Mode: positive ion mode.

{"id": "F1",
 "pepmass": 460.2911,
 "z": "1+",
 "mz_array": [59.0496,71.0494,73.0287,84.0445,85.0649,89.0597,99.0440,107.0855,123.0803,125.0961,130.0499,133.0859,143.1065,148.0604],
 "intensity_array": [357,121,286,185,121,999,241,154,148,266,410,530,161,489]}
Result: Likely formula C23H41NO8 ([M+H]+, ion C23H42NO8+). Estimated probability 0.93. RT 2.9 min.
Peak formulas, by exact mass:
  59.0496 C3H7O+
  71.0494 C4H7O+
  73.0287 C3H5O2+
  84.0445 C4H6NO+
  85.0649 C5H9O+
  89.0597 C4H9O2+
  99.0440 C5H7O2+
  107.0855 C8H11+
  123.0803 C8H11O+
  125.0961 C8H13O+
  130.0499 C5H8NO3+
  133.0859 C6H13O3+
  143.1065 C8H15O2+
  148.0604 C5H10NO4+

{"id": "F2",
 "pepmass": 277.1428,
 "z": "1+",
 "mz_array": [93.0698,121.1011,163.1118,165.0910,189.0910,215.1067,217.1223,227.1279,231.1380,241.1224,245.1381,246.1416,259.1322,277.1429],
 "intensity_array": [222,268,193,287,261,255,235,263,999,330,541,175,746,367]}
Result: Composition C16H21O4+; not identified further. Estimated probability 0.99. RT 2.9 min.
Peak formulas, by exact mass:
  93.0698 C7H9+
  121.1011 C9H13+
  163.1118 C11H15O+
  165.0910 C10H13O2+
  189.0910 C12H13O2+ (loss of C4H8O2)
  215.1067 C14H15O2+ (loss of C2H6O2)
  217.1223 C14H17O2+ (loss of C2H4O2)
  227.1279 C12H19O4+ (loss of C4H2)
  231.1380 C15H19O2+ (loss of CH2O2)
  241.1224 C16H17O2+ (loss of 2 H2O)
  259.1322 C16H19O3+ (loss of H2O)
  277.1429 C16H21O4+ precursor
Candidates, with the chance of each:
  CC1=C(C)C(=O)C(CCC2(C)CCC(=O)O2)=C(C)C1=O as [M+H]+ 11%
  CC(=CCC1=C(C)C(=O)C(C)=C(C)C1=O)CCC(=O)O as [M+H]+ 7%
  Tocopheronic acid, CC1=C(C)C(=O)C(CCC(C)(O)CCC(=O)O)=C(C)C1=O as [M+H-H2O]+ 6%
  none of these 76%

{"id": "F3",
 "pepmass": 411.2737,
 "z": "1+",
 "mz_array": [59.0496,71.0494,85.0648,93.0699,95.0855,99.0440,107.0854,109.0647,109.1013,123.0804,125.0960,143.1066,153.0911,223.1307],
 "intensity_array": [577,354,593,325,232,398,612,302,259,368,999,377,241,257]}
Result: Composition C23H39O6+; not identified further. This ion alone may not settle the call. Estimated probability 0.97. RT 3.0 min.
Peak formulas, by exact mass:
  59.0496 C3H7O+
  71.0494 C4H7O+
  85.0648 C5H9O+
  93.0699 C7H9+
  95.0855 C7H11+
  99.0440 C5H7O2+
  107.0854 C8H11+
  109.0647 C7H9O+
  109.1013 C8H13+
  123.0804 C8H11O+
  125.0960 C8H13O+
  143.1066 C8H15O2+
  153.0911 C9H13O2+

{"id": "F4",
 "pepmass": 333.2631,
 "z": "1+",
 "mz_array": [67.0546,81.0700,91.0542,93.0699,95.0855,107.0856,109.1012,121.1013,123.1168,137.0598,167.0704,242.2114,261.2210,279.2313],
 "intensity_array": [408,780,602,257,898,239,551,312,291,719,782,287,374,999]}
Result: Likely formula C18H36O5 ([M+H]+, ion C18H37O5+). Estimated probability 0.96. RT 3.1 min.
Peak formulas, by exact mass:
  67.0546 C5H7+
  81.0700 C6H9+
  91.0542 C7H7+
  93.0699 C7H9+
  95.0855 C7H11+
  107.0856 C8H11+
  109.1012 C8H13+
  121.1013 C9H13+
  123.1168 C9H15+
  137.0598 C8H9O2+
  261.2210 C18H29O+ (loss of H8O4)
  279.2313 C18H31O2+ (loss of 3 H2O)

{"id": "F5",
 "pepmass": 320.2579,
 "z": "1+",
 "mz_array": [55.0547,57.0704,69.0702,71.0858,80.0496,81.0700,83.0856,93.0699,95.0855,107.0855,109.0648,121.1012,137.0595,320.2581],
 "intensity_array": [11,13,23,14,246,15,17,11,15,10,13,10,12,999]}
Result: Composition C20H34NO2+; not identified further. Estimated probability 1.00. RT 3.3 min.
Peak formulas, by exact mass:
  55.0547 C4H7+
  57.0704 C4H9+
  69.0702 C5H9+
  71.0858 C5H11+
  80.0496 C5H6N+
  81.0700 C6H9+
  83.0856 C6H11+
  93.0699 C7H9+
  95.0855 C7H11+
  109.0648 C7H9O+
  137.0595 C8H9O2+
  320.2581 C20H34NO2+ precursor
Candidates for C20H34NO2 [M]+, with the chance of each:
  15-pyridin-1-ium-1-ylpentadecanoic acid, O=C(O)CCCCCCCCCCCCCC[n+]1ccccc1 26%
  none of these 74%

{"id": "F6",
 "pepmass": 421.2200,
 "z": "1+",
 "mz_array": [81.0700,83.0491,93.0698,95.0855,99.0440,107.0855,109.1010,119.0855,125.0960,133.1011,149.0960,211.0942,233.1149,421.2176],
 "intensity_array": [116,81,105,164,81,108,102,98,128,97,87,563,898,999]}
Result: Likely formula C21H34O7 ([M+Na]+, ion C21H34NaO7+). Estimated probability 0.92. RT 3.4 min.
Peak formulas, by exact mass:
  81.0700 C6H9+
  83.0491 C5H7O+
  93.0698 C7H9+
  95.0855 C7H11+
  99.0440 C5H7O2+
  107.0855 C8H11+
  109.1010 C8H13+
  119.0855 C9H11+
  125.0960 C8H13O+
  133.1011 C10H13+
  149.0960 C10H13O+
  211.0942 C9H16NaO4+
  233.1149 C12H18NaO3+
  421.2176 C21H34NaO7+ precursor

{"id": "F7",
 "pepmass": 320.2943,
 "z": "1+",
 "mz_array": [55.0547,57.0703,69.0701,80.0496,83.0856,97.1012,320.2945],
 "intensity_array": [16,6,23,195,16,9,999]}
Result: Likely formula C21H38NO ([M]+, ion C21H38NO+). Class: Pyridines and derivatives. Estimated probability 0.85. RT 3.5 min.
Peak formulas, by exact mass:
  55.0547 C4H7+
  69.0701 C5H9+
  80.0496 C5H6N+
  83.0856 C6H11+
  97.1012 C7H13+
  320.2945 C21H38NO+ precursor
Candidates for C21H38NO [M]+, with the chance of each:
  16-pyridin-1-ium-1-ylhexadecan-1-ol, OCCCCCCCCCCCCCCCC[n+]1ccccc1 16%
  none of these 84%

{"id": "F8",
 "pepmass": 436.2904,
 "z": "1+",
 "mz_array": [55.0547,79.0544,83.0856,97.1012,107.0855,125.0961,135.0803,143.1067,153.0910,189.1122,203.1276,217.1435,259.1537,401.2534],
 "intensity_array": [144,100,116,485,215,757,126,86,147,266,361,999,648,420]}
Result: Likely formula C21H38O8 ([M+NH4]+, ion C21H42NO8+). Estimated probability 0.99. RT 3.5 min.
Peak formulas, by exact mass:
  55.0547 C4H7+
  79.0544 C6H7+
  83.0856 C6H11+
  97.1012 C7H13+
  107.0855 C8H11+
  125.0961 C8H13O+
  135.0803 C9H11O+
  143.1067 C8H15O2+
  153.0910 C9H13O2+
  189.1122 C9H17O4+
  203.1276 C10H19O4+
  217.1435 C11H21O4+
  259.1537 C13H23O5+
  401.2534 C21H37O7+ (loss of H2O + NH3)

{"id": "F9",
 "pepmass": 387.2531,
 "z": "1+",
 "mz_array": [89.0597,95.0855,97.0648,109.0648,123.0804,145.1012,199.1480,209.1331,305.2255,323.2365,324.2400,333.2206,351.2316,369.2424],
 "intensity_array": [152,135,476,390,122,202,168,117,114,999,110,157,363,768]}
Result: Composition C24H35O4+; not identified further. Estimated probability 1.00. RT 3.5 min.
Peak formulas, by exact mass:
  95.0855 C7H11+
  97.0648 C6H9O+
  109.0648 C7H9O+
  123.0804 C8H11O+
  145.1012 C11H13+
  199.1480 C15H19+
  209.1331 C16H17+
  305.2255 C23H29+ (loss of CH6O4)
  323.2365 C23H31O+ (loss of CH2O2 + H2O)
  333.2206 C24H29O+ (loss of 3 H2O)
  351.2316 C24H31O2+ (loss of 2 H2O)
  369.2424 C24H33O3+ (loss of H2O)

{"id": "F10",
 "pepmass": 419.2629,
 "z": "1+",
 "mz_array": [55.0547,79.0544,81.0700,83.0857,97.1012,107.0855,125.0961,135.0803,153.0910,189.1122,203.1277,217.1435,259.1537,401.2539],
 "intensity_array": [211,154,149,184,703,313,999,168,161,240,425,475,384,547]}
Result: Likely formula C21H38O8 ([M+H]+, ion C21H39O8+). Estimated probability 0.98. RT 3.6 min.
Peak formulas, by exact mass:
  55.0547 C4H7+
  79.0544 C6H7+
  81.0700 C6H9+
  83.0857 C6H11+
  97.1012 C7H13+
  107.0855 C8H11+
  125.0961 C8H13O+
  135.0803 C9H11O+
  153.0910 C9H13O2+
  189.1122 C9H17O4+
  203.1277 C10H19O4+
  217.1435 C11H21O4+
  259.1537 C13H23O5+
  401.2539 C21H37O7+ (loss of H2O)

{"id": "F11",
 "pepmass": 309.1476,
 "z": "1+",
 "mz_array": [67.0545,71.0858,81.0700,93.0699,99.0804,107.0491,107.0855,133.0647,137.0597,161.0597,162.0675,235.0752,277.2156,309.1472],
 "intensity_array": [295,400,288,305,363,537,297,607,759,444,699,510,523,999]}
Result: Composition C20H21O3+; not identified further. Estimated probability 0.98. RT 3.6 min.
Peak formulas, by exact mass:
  67.0545 C5H7+
  71.0858 C5H11+
  81.0700 C6H9+
  93.0699 C7H9+
  99.0804 C6H11O+
  107.0491 C7H7O+
  107.0855 C8H11+
  133.0647 C9H9O+
  137.0597 C8H9O2+
  161.0597 C10H9O2+
  162.0675 C10H10O2+•
  235.0752 C16H11O2+ (loss of C4H10O)
  309.1472 C20H21O3+ precursor

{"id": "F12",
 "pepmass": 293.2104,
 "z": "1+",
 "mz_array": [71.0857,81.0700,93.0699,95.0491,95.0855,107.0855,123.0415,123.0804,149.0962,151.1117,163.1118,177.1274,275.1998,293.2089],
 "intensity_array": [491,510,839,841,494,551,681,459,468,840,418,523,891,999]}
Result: Unknown. RT 3.6 min.

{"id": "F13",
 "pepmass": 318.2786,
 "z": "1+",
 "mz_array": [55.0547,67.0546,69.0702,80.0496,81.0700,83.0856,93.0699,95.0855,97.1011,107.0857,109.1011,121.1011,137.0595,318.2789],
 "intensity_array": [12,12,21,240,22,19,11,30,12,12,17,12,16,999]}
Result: Composition C21H36NO+; not identified further. Estimated probability 1.00. RT 3.6 min.
Peak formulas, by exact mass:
  55.0547 C4H7+
  67.0546 C5H7+
  69.0702 C5H9+
  80.0496 C5H6N+
  81.0700 C6H9+
  83.0856 C6H11+
  93.0699 C7H9+
  95.0855 C7H11+
  97.1011 C7H13+
  107.0857 C8H11+
  109.1011 C8H13+
  121.1011 C9H13+
  318.2789 C21H36NO+ precursor

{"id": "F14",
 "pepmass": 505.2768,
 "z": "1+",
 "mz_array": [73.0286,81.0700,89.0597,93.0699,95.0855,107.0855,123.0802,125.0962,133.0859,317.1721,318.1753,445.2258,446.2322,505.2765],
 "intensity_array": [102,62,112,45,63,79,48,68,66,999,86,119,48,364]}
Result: Likely formula C26H42O8 ([M+Na]+, ion C26H42NaO8+). Estimated probability 0.92. RT 3.8 min.
Peak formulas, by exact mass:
  73.0286 C3H5O2+
  81.0700 C6H9+
  89.0597 C4H9O2+
  93.0699 C7H9+
  95.0855 C7H11+
  107.0855 C8H11+
  123.0802 C8H11O+
  125.0962 C8H13O+
  133.0859 C6H13O3+
  317.1721 C17H26NaO4+
  505.2765 C26H42NaO8+ precursor

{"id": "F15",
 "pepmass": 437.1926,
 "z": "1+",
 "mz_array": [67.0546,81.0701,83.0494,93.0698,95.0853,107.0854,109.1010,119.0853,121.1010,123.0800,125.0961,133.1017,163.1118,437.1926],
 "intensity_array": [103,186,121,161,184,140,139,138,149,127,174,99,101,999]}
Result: Likely formula C21H34O7 ([M+K]+, ion C21H34KO7+). Estimated probability 0.79. RT 3.9 min.
Peak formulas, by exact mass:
  67.0546 C5H7+
  81.0701 C6H9+
  83.0494 C5H7O+
  93.0698 C7H9+
  95.0853 C7H11+
  107.0854 C8H11+
  109.1010 C8H13+
  119.0853 C9H11+
  121.1010 C9H13+
  123.0800 C8H11O+
  125.0961 C8H13O+
  133.1017 C10H13+
  163.1118 C11H15O+
  437.1926 C21H34KO7+ precursor

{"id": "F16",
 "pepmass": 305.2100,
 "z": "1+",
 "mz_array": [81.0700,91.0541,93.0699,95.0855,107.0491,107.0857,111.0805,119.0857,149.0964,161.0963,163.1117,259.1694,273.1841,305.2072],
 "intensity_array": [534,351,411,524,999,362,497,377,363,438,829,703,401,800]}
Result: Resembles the [M+H-H2O]+ spectrum of FA 18:3;O2 (m/z 293.2111); the precursor differs by +C. That gives C19H29O3+. Treat the relationship as a lead only. RT 3.9 min.
Peak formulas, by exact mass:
  81.0700 C6H9+
  91.0541 C7H7+
  93.0699 C7H9+
  95.0855 C7H11+
  107.0491 C7H7O+
  107.0857 C8H11+
  111.0805 C7H11O+
  119.0857 C9H11+
  149.0964 C10H13O+
  161.0963 C11H13O+
  163.1117 C11H15O+

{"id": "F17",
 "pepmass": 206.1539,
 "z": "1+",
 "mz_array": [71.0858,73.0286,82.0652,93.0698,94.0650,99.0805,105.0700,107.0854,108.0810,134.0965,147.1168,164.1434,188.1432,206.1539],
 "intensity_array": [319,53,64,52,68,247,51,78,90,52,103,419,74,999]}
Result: Composition C13H20NO+; not identified further. Estimated probability 0.96. RT 4.0 min.
Peak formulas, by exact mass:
  71.0858 C5H11+
  82.0652 C5H8N+
  93.0698 C7H9+
  94.0650 C6H8N+
  99.0805 C6H11O+
  105.0700 C8H9+
  107.0854 C8H11+ (loss of C5H9NO)
  108.0810 C7H10N+ (loss of C6H10O)
  134.0965 C9H12N+ (loss of C4H8O)
  147.1168 C11H15+ (loss of C2H5NO)
  164.1434 C11H18N+ (loss of C2H2O)
  188.1432 C13H18N+ (loss of H2O)
  206.1539 C13H20NO+ precursor

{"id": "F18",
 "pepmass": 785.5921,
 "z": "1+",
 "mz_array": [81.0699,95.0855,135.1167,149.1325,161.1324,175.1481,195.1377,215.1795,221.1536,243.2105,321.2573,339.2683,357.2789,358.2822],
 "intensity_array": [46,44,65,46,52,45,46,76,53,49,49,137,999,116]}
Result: Composition C48H81O8+; not identified further. Class: Steroids and steroid derivatives. Estimated probability 1.00. RT 4.0 min.
Peak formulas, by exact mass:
  81.0699 C6H9+
  95.0855 C7H11+
  135.1167 C10H15+
  149.1325 C11H17+
  161.1324 C12H17+
  175.1481 C13H19+
  195.1377 C12H19O2+
  215.1795 C16H23+
  221.1536 C14H21O2+
  243.2105 C18H27+
  321.2573 C24H33+
  339.2683 C24H35O+
  357.2789 C24H37O2+
Candidates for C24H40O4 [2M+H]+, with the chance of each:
  Deoxycholic acid, CC(CCC(=O)O)C1CCC2C3CCC4CC(O)CCC4(C)C3CC(O)C12C 30%
  ChenoDeoxyCholic acid, CC(CCC(=O)O)C1CCC2C3C(O)CC4CC(O)CCC4(C)C3CCC12C 13%
  Hyodeoxycholic acid, CC(CCC(=O)O)C1CCC2C3CC(O)C4CC(O)CCC4(C)C3CCC12C 5%
  CC(CCC(=O)O)C1CCC2C3CCC4CC(O)CCC4(C)C3C(O)CC12C 4%
  1beta,3alpha-Dihydroxy-5beta-cholan-24-oic Acid, CC(CCC(=O)O)C1CCC2C3CCC4CC(O)CC(O)C4(C)C3CCC12C 3%
  none of these 45%

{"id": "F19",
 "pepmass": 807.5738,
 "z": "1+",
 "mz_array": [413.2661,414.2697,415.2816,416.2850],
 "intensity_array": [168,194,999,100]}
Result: Composition C48H80NaO8+; not identified further. Estimated probability 1.00. RT 4.0 min.
Peak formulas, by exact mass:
  415.2816 C24H40NaO4+

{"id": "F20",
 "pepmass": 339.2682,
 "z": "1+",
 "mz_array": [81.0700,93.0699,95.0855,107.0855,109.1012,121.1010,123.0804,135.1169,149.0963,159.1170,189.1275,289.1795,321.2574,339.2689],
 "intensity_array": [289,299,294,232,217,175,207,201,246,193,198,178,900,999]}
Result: Best ion formula, uncertain: C24H35O+. Estimated probability 0.59. RT 4.0 min.
Peak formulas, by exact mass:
  81.0700 C6H9+
  93.0699 C7H9+
  95.0855 C7H11+
  107.0855 C8H11+
  109.1012 C8H13+
  121.1010 C9H13+
  123.0804 C8H11O+
  135.1169 C10H15+
  149.0963 C10H13O+
  159.1170 C12H15+
  189.1275 C13H17O+
  321.2574 C24H33+ (loss of H2O)
  339.2689 C24H35O+ precursor

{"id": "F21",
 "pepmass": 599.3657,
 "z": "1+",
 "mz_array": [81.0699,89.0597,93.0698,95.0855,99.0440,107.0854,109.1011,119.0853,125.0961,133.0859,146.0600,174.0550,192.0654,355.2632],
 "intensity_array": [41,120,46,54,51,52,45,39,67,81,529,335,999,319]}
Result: Likely formula C34H47NO7 ([M+NH4]+, ion C34H51N2O7+). Estimated probability 0.93. RT 4.1 min.
Peak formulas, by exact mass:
  81.0699 C6H9+
  93.0698 C7H9+
  95.0855 C7H11+
  99.0440 C5H7O2+
  107.0854 C8H11+
  109.1011 C8H13+
  125.0961 C8H13O+
  146.0600 C9H8NO+
  174.0550 C10H8NO2+
  192.0654 C10H10NO3+
  355.2632 C24H35O2+
Candidates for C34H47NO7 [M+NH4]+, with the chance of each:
  CC(CCC(=O)O)C1CCC2C3C(O)CC4CC(OC(=O)CC5C(=O)Nc6ccccc65)CCC4(C)C3CC(O)C12C (in silico) 15%
  none of these 85%

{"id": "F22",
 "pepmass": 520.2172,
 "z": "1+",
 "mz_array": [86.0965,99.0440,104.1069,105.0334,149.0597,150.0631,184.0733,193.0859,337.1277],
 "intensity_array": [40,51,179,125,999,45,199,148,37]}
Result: Likely formula C26H30O10 ([M+NH4]+, ion C26H34NO10+). Estimated probability 0.97. RT 4.1 min.
Peak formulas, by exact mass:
  99.0440 C5H7O2+
  105.0334 C7H5O+
  149.0597 C9H9O2+
  184.0733 C9H12O4+•
  193.0859 C11H13O3+
Candidates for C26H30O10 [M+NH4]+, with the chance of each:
  O=C(CCC(=O)OCCOCCOC(=O)c1ccccc1)OCCOCCOC(=O)c1ccccc1 (in silico) 23%
  none of these 77%

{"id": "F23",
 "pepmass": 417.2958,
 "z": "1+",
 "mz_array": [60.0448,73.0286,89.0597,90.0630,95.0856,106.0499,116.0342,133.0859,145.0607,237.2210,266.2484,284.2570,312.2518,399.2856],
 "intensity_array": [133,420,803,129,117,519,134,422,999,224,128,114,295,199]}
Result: Likely formula C21H40N2O6 ([M+H]+, ion C21H41N2O6+). Estimated probability 0.99. RT 4.2 min.
Peak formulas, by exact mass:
  60.0448 C2H6NO+
  73.0286 C3H5O2+
  95.0856 C7H11+
  106.0499 C3H8NO3+
  116.0342 C4H6NO3+
  145.0607 C5H9N2O3+
  237.2210 C16H29O+
  266.2484 C17H32NO+
  284.2570 C17H34NO2+
  312.2518 C18H34NO3+
  399.2856 C21H39N2O5+ (loss of H2O)

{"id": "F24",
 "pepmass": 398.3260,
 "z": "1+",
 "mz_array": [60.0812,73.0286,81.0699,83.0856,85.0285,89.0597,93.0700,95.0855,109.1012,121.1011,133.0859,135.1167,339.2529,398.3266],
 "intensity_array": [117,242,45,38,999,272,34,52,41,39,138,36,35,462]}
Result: Level 3: CAR 16:1 | C23H43NO4 | [M+H]+. RT 4.3 min.
Peak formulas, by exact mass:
  60.0812 C3H10N+
  73.0286 C3H5O2+
  81.0699 C6H9+
  85.0285 C4H5O2+
  95.0855 C7H11+
  109.1012 C8H13+
  398.3266 C23H44NO4+ precursor

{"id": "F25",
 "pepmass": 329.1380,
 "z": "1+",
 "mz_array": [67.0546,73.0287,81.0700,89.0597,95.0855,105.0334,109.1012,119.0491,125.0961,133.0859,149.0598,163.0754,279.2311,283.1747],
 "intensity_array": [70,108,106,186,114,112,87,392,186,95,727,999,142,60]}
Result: Likely formula C19H20O5 ([M+H]+, ion C19H21O5+). Estimated probability 0.96. RT 4.3 min.
Peak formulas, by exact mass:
  67.0546 C5H7+
  73.0287 C3H5O2+
  81.0700 C6H9+
  95.0855 C7H11+
  105.0334 C7H5O+
  109.1012 C8H13+
  119.0491 C8H7O+
  125.0961 C8H13O+
  149.0598 C9H9O2+
  163.0754 C10H11O2+

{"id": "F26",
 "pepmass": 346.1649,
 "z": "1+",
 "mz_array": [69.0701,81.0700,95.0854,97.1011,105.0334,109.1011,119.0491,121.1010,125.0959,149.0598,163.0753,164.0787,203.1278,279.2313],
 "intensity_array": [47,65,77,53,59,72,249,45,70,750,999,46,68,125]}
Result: Likely formula C19H20O5 ([M+NH4]+, ion C19H24NO5+). Estimated probability 0.94. RT 4.3 min.
Peak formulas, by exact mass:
  69.0701 C5H9+
  81.0700 C6H9+
  95.0854 C7H11+
  97.1011 C7H13+
  105.0334 C7H5O+
  109.1011 C8H13+
  119.0491 C8H7O+
  121.1010 C9H13+
  125.0959 C8H13O+
  149.0598 C9H9O2+
  163.0753 C10H11O2+
  203.1278 C10H19O4+
Candidates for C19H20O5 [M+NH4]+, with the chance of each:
  2-(2-benzoyloxyethoxy)ethyl 4-methylbenzoate, Cc1ccc(C(=O)OCCOCCOC(=O)c2ccccc2)cc1 39%
  Cc1cccc(C(=O)OCCOCCOC(=O)c2ccccc2)c1 (in silico) 4%
  none of these 57%

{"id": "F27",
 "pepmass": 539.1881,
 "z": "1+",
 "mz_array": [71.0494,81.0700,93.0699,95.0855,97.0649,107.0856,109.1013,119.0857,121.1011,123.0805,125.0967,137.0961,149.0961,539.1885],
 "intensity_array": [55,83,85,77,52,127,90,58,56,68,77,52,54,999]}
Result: Likely formula C27H32O10 ([M+Na]+, ion C27H32NaO10+). This ion alone may not settle the call. Estimated probability 0.91. RT 4.3 min.
Peak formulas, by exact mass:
  71.0494 C4H7O+
  81.0700 C6H9+
  93.0699 C7H9+
  95.0855 C7H11+
  97.0649 C6H9O+
  107.0856 C8H11+
  109.1013 C8H13+
  119.0857 C9H11+
  121.1011 C9H13+
  123.0805 C8H11O+
  125.0967 C8H13O+
  137.0961 C9H13O+
  149.0961 C10H13O+
  539.1885 C27H32NaO10+ precursor

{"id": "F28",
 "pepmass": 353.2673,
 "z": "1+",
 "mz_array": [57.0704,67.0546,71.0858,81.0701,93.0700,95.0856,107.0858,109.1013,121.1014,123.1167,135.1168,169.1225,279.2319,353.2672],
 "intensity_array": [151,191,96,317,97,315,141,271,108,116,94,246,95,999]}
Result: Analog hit: FA 18:3;O | [M+H]+ | delta +58.0419 | +C3H6O. Formula C21H36O4, [M+H]+. Treat the relationship as a lead only. RT 4.3 min.
Peak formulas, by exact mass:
  57.0704 C4H9+
  67.0546 C5H7+
  71.0858 C5H11+
  81.0701 C6H9+
  93.0700 C7H9+
  95.0856 C7H11+
  107.0858 C8H11+
  109.1013 C8H13+
  121.1014 C9H13+
  123.1167 C9H15+
  135.1168 C10H15+
  353.2672 C21H37O4+ precursor

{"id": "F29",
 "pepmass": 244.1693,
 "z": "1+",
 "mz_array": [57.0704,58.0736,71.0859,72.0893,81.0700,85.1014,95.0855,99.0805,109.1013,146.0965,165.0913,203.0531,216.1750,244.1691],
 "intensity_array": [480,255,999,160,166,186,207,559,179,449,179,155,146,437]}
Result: Likely formula C16H21NO ([M+H]+, ion C16H22NO+). Class: Indoles and derivatives. Estimated probability 0.94. RT 4.4 min.
Peak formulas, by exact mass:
  57.0704 C4H9+
  71.0859 C5H11+
  81.0700 C6H9+
  85.1014 C6H13+
  95.0855 C7H11+
  99.0805 C6H11O+
  109.1013 C8H13+
  146.0965 C10H12N+ (loss of C6H10O)
  216.1750 C15H22N+ (loss of CO)
  244.1691 C16H22NO+ precursor

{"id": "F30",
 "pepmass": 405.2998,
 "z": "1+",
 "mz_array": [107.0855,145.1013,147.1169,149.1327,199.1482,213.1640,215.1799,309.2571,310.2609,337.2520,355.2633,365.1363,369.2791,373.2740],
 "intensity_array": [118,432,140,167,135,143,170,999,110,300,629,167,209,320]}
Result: Level 2: methyl (3alpha)-3-hydroxy-12-oxocholan-24-oate | C25H40O4 | [M+H]+ | COC(=O)CCC(C)C1CCC2C3CCC4CC(O)CCC4(C)C3CC(=O)C12C. RT 4.4 min.
Peak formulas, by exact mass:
  107.0855 C8H11+
  145.1013 C11H13+
  147.1169 C11H15+
  149.1327 C11H17+
  199.1482 C15H19+
  213.1640 C16H21+
  215.1799 C16H23+
  309.2571 C23H33+ (loss of C2H8O4)
  337.2520 C24H33O+ (loss of CH8O3)
  355.2633 C24H35O2+ (loss of CH6O2)
  369.2791 C25H37O2+ (loss of 2 H2O)
  373.2740 C24H37O3+ (loss of CH4O)

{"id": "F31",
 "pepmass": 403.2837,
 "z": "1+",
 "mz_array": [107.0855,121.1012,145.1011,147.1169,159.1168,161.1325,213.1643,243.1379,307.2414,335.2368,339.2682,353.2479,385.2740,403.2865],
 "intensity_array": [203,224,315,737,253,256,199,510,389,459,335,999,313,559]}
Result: Composition C25H39O4+; not identified further. Estimated probability 0.99. RT 4.5 min.
Peak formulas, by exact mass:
  107.0855 C8H11+
  121.1012 C9H13+
  145.1011 C11H13+
  147.1169 C11H15+
  159.1168 C12H15+
  161.1325 C12H17+
  213.1643 C16H21+
  243.1379 C16H19O2+
  307.2414 C23H31+ (loss of C2H8O4)
  335.2368 C24H31O+ (loss of CH8O3)
  339.2682 C24H35O+ (loss of CH2O2 + H2O)
  353.2479 C24H33O2+ (loss of CH6O2)
  385.2740 C25H37O3+ (loss of H2O)
  403.2865 C25H39O4+ precursor

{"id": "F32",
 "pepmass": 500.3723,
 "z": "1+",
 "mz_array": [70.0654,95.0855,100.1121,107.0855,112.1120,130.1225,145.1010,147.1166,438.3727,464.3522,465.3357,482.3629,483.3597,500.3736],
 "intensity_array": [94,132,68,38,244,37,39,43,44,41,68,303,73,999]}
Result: Composition C31H50NO4+; not identified further. Estimated probability 0.93. RT 5.0 min.
Peak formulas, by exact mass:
  70.0654 C4H8N+
  95.0855 C7H11+
  100.1121 C6H14N+
  107.0855 C8H11+
  112.1120 C7H14N+
  130.1225 C7H16NO+
  145.1010 C11H13+
  147.1166 C11H15+
  438.3727 C30H48NO+ (loss of CH2O3)
  464.3522 C31H46NO2+ (loss of 2 H2O)
  465.3357 C31H45O3+ (loss of H2O + NH3)
  482.3629 C31H48NO3+ (loss of H2O)
  500.3736 C31H50NO4+ precursor

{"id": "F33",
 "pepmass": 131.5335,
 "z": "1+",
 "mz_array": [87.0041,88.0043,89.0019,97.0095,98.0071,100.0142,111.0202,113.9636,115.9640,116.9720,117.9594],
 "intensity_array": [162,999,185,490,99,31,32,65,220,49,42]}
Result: Unassigned. RT 5.0 min.

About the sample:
Source given for the study: environmental samples
MS platform: Q Exactive
Preparation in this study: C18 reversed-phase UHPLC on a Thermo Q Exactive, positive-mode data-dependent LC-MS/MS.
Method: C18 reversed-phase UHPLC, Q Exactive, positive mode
Study: EMP 500 Metabolomics
Accession: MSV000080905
